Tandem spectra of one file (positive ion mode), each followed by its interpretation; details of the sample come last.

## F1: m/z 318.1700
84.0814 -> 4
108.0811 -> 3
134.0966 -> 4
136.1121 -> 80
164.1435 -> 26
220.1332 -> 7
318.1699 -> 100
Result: Ion formula C18H24NO4+; adduct and structure open. Estimated probability 1.00. Collision energy 27.5.
Fragment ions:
84.0814 C5H10N+
108.0811 C7H10N+
134.0966 C9H12N+
136.1121 C9H14N+
164.1435 C11H18N+
220.1332 C13H18NO2+
318.1699 precursor

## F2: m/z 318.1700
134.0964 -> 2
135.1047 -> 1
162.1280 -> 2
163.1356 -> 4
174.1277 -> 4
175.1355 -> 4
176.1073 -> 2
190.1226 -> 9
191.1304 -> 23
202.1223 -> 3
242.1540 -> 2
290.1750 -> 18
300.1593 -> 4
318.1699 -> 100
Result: Ion formula C18H24NO4+; adduct and structure open. Class: Azepanes. Estimated probability 1.00. Collision energy 27.5.
Fragment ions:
134.0964 C9H12N+
162.1280 C11H16N+
163.1356 C11H17N+•
174.1277 C12H16N+
175.1355 C12H17N+•
176.1073 C11H14NO+
190.1226 C12H16NO+
191.1304 C12H17NO+•
202.1223 C13H16NO+
242.1540 C16H20NO+
290.1750 C17H24NO3+
300.1593 C18H22NO3+
318.1699 precursor

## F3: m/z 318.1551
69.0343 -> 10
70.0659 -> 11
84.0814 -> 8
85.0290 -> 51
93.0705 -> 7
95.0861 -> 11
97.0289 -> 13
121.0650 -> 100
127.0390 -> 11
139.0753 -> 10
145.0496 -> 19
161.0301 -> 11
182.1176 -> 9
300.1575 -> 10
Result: Ion formula C14H24NO7+; adduct and structure open. Estimated probability 1.00. Collision energy 27.5.
Fragment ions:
69.0343 C4H5O+
85.0290 C4H5O2+
93.0705 C7H9+
95.0861 C7H11+
97.0289 C5H5O2+
121.0650 C8H9O+
127.0390 C6H7O3+
139.0753 C8H11O2+
145.0496 C6H9O4+
182.1176 C10H16NO2+

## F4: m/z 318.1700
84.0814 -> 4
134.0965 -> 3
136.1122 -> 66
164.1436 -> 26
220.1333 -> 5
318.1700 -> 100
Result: Ion formula C18H24NO4+; adduct and structure open. Estimated probability 1.00. Collision energy 27.5.
Fragment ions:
84.0814 C5H10N+
134.0965 C9H12N+
136.1122 C9H14N+
164.1436 C11H18N+
220.1333 C13H18NO2+
318.1700 precursor

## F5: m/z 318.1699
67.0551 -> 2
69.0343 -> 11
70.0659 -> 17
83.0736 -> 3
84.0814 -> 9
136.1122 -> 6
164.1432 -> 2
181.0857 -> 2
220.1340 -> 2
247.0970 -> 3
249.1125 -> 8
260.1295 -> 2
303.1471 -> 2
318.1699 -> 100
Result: Ion formula C18H24NO4+; adduct and structure open. Estimated probability 1.00. Collision energy 27.5.
Fragment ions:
67.0551 C5H7+
69.0343 C4H5O+
70.0659 C4H8N+
84.0814 C5H10N+
136.1122 C9H14N+
164.1432 C11H18N+
181.0857 C10H13O3+
220.1340 C13H18NO2+
247.0970 C14H15O4+
249.1125 C14H17O4+
303.1471 C17H21NO4+•
318.1699 precursor

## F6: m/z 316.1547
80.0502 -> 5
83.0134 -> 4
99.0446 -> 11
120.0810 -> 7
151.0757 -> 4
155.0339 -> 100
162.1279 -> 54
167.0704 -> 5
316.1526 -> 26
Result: Ion formula C18H22NO4+; adduct and structure open. Estimated probability 0.98. Collision energy 27.5.
Fragment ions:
80.0502 C5H6N+
83.0134 C4H3O2+
99.0446 C5H7O2+
120.0810 C8H10N+
151.0757 C9H11O2+
155.0339 C7H7O4+
162.1279 C11H16N+
167.0704 C9H11O3+
316.1526 precursor

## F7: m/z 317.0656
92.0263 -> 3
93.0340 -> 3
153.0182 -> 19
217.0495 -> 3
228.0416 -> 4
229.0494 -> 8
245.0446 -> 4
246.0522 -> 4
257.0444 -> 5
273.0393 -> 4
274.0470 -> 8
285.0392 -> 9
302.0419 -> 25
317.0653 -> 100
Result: Ion formula C16H13O7+; adduct and structure open. Class: Flavonoids. Estimated probability 1.00. Collision energy 27.5.
Fragment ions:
92.0263 C6H4O+•
93.0340 C6H5O+
153.0182 C7H5O4+
217.0495 C12H9O4+
228.0416 C13H8O4+•
229.0494 C13H9O4+
245.0446 C13H9O5+
246.0522 C13H10O5+•
257.0444 C14H9O5+
273.0393 C14H9O6+
274.0470 C14H10O6+•
285.0392 C15H9O6+
302.0419 C15H10O7+•
317.0653 precursor

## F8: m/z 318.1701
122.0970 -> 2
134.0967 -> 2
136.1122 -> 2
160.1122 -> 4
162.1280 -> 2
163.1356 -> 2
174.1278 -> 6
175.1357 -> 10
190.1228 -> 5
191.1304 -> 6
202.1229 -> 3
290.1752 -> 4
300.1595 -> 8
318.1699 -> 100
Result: Ion formula C18H24NO4+; adduct and structure open. Estimated probability 1.00. Collision energy 27.5.
Fragment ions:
122.0970 C8H12N+
134.0967 C9H12N+
136.1122 C9H14N+
160.1122 C11H14N+
162.1280 C11H16N+
163.1356 C11H17N+•
174.1278 C12H16N+
175.1357 C12H17N+•
190.1228 C12H16NO+
191.1304 C12H17NO+•
202.1229 C13H16NO+
290.1752 C17H24NO3+
300.1595 C18H22NO3+
318.1699 precursor

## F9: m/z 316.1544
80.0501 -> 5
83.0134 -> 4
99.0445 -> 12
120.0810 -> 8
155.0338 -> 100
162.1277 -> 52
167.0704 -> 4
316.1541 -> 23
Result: Likely formula C18H21NO4 ([M+H]+, ion C18H22NO4+). Estimated probability 0.83. Collision energy 27.5.
Fragment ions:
80.0501 C5H6N+
83.0134 C4H3O2+
99.0445 C5H7O2+
120.0810 C8H10N+
155.0338 C7H7O4+
162.1277 C11H16N+
167.0704 C9H11O3+
316.1541 precursor

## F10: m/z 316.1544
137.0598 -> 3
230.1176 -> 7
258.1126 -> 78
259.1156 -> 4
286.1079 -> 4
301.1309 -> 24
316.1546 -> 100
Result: Ion formula C18H22NO4+; adduct and structure open. Estimated probability 0.99. Collision energy 27.5.
Fragment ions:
137.0598 C8H9O2+
230.1176 C14H16NO2+
258.1126 C15H16NO3+
286.1079 C16H16NO4+
301.1309 C17H19NO4+•
316.1546 precursor

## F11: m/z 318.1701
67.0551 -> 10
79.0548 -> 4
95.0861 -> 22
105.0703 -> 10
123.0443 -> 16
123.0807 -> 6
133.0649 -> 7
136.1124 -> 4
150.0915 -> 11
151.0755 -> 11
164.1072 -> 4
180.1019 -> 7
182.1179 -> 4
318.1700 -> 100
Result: Ion formula C18H24NO4+; adduct and structure open. Estimated probability 1.00. Collision energy 27.5.
Fragment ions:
67.0551 C5H7+
79.0548 C6H7+
95.0861 C7H11+
105.0703 C8H9+
123.0443 C7H7O2+
123.0807 C8H11O+
133.0649 C9H9O+
136.1124 C9H14N+
150.0915 C9H12NO+
151.0755 C9H11O2+
164.1072 C10H14NO+
180.1019 C10H14NO2+
182.1179 C10H16NO2+
318.1700 precursor

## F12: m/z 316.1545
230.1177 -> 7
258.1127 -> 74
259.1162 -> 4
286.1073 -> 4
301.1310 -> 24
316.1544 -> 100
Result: Ion formula C18H22NO4+; adduct and structure open. Estimated probability 0.99. Collision energy 27.5.
Fragment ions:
230.1177 C14H16NO2+
258.1127 C15H16NO3+
286.1073 C16H16NO4+
301.1310 C17H19NO4+•
316.1544 precursor

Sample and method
Organism listed for the study: Stemona japonica
MS platform: Q Exactive
Data set: Reference metabolome of Stemona japonica, several tissues, redundant spectra removed
